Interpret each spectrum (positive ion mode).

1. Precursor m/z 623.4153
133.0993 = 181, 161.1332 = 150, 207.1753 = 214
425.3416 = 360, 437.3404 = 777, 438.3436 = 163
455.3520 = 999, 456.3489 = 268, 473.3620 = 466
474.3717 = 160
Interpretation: Composition C35H59O9+; not identified further. Confidence 0.99. RT 4.6 min.

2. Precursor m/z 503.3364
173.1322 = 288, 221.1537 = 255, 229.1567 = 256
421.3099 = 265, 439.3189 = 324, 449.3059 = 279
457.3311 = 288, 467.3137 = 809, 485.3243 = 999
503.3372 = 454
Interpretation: Composition C30H47O6+; not identified further. Likely class: Prenol lipids. Confidence 1.00. RT 4.8 min.

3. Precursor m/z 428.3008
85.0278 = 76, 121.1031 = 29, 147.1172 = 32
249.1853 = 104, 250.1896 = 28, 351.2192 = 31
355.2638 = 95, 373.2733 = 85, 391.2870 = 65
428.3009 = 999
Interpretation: Level 3: CAR 16:2;O2 | C23H41NO6 | [M+H]+. Only the carbons, unsaturation and extra oxygens of the chain are known. RT 4.9 min.

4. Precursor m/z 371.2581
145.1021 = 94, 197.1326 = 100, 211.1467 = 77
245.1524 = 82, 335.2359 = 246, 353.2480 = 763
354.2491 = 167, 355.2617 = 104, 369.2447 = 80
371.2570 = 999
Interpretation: Composition C24H35O3+; not identified further. Confidence 1.00. RT 4.8 min.

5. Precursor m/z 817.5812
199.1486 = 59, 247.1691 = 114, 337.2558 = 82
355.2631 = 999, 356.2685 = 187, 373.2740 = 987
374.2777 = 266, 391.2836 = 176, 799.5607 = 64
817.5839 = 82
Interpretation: Composition C48H81O10+; not identified further. Likely class: Steroids and steroid derivatives. Confidence 1.00. RT 4.7 min.
Structure candidates for C24H40O5 [2M+H]+, most likely first: cholic acid, CC(CCC(=O)O)C1CCC2C3C(O)CC4CC(O)CCC4(C)C3CC(O)C12C: 0.30; none of these: 0.70

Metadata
Sample origin: Mus musculus
Instrument: maXis
Material: feces
Treatment: poly I:C, Streptococcus
Dataset: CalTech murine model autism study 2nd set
